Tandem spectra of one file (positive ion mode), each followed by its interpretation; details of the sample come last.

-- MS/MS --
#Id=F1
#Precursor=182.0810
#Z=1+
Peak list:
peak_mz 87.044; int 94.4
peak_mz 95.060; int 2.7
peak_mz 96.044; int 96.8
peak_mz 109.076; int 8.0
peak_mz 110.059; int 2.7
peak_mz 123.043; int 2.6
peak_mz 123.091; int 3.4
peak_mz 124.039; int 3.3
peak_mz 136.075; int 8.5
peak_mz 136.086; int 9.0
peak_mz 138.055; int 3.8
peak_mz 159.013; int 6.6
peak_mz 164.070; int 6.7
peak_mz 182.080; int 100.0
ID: Ion formula C9H12NO3+; adduct and structure open. Observed at 0.3 min.
Assigned peaks: m/z 87.044 C4H7O2+ loss of C5H5NO | m/z 96.044 C5H6NO+ loss of C4H6O2 | m/z 136.075 C8H10NO+ loss of CH2O2 | m/z 164.070 C9H10NO2+ loss of H2O | m/z 182.080 precursor
Candidates for C9H11NO3 [M+H]+, with the chance of each: 6% 4-(4-oxo-1-pyridinyl)butanoic acid, O=C(O)CCCn1ccc(=O)cc1 | 4% 4-(2-oxo-1-pyridinyl)butanoic acid, O=C(O)CCCn1ccccc1=O | 4% O=C([O-])CCC[n+]1cccc(O)c1 (in silico) | 86% none of these

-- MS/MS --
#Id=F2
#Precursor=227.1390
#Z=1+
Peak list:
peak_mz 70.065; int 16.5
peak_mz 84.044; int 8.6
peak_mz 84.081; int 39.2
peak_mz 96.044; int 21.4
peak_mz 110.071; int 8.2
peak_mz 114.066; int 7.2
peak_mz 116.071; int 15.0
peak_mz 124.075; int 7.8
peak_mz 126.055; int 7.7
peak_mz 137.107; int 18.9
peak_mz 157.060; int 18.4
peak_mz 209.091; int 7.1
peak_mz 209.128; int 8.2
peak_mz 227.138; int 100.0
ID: C11H19N2O3+; most likely C11H18N2O3 as [M+H]+. No structure assigned. Likely class: Carboxylic acids and derivatives. Observed at 0.3 min.
Assigned peaks: m/z 70.065 C4H8N+ | m/z 84.044 C4H6NO+ | m/z 84.081 C5H10N+ | m/z 96.044 C5H6NO+ | m/z 116.071 C5H10NO2+ | m/z 124.075 C7H10NO+ | m/z 126.055 C6H8NO2+ | m/z 137.107 C8H13N2+ loss of C3H6O3 | m/z 157.060 C6H9N2O3+ loss of C5H10 | m/z 209.128 C11H17N2O2+ loss of H2O | m/z 227.138 precursor

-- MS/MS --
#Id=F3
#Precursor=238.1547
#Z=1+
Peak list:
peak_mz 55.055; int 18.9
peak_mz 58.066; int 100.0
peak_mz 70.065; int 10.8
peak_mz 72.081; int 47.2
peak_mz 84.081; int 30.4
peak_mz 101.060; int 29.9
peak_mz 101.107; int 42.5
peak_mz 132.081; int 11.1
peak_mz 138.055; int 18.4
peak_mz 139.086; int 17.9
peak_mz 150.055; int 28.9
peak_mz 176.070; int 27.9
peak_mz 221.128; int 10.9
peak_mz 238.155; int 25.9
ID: Ion formula C12H20N3O2+; adduct and structure open. Observed at 0.3 min.
Assigned peaks: m/z 55.055 C4H7+ | m/z 58.066 C3H8N+ | m/z 70.065 C4H8N+ | m/z 72.081 C4H10N+ | m/z 84.081 C5H10N+ | m/z 101.060 C5H9O2+ | m/z 101.107 C5H13N2+ | m/z 132.081 C9H10N+ | m/z 138.055 C7H8NO2+ | m/z 139.086 C7H11N2O+ loss of C5H9NO | m/z 150.055 C8H8NO2+ loss of C4H12N2 | m/z 221.128 C12H17N2O2+ loss of NH3 | m/z 238.155 precursor

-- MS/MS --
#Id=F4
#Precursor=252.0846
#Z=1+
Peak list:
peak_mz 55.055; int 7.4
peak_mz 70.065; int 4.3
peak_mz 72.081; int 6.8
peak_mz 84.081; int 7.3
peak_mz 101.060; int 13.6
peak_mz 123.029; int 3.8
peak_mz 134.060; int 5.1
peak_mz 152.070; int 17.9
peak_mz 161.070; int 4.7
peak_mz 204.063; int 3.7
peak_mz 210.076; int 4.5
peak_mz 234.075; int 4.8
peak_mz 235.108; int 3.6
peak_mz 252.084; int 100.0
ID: Ion formula C10H15NNaO5+; adduct and structure open. This ion alone may not settle the call. Observed at 0.4 min.
Assigned peaks: m/z 55.055 C4H7+ | m/z 70.065 C4H8N+ | m/z 72.081 C4H10N+ | m/z 84.081 C5H10N+ | m/z 101.060 C5H9O2+ | m/z 123.029 C3H7O5+ | m/z 134.060 C8H8NO+ | m/z 152.070 C8H10NO2+ | m/z 204.063 C9H11NNaO3+ loss of CH4O2 | m/z 210.076 C10H12NO4+ loss of H3NaO | m/z 252.084 precursor

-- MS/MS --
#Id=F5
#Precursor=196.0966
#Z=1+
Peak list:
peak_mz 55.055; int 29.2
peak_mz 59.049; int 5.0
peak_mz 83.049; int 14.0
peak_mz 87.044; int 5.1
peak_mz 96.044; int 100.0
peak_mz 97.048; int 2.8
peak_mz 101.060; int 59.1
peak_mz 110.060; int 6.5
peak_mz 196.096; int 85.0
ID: Ion formula C10H14NO3+; adduct and structure open. Observed at 0.4 min.
Assigned peaks: m/z 55.055 C4H7+ | m/z 59.049 C3H7O+ | m/z 83.049 C5H7O+ | m/z 87.044 C4H7O2+ | m/z 96.044 C5H6NO+ | m/z 101.060 C5H9O2+ loss of C5H5NO | m/z 110.060 C6H8NO+ loss of C4H6O2 | m/z 196.096 precursor

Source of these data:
Organism or sample type: Rattus norvegicus
Acquired on: Q Exactive
Material: cecum
Extract: 50% MeOH
Method: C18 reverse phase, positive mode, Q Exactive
Setting: site MI
Title: CMI - SEED - Cecum Metabolomics
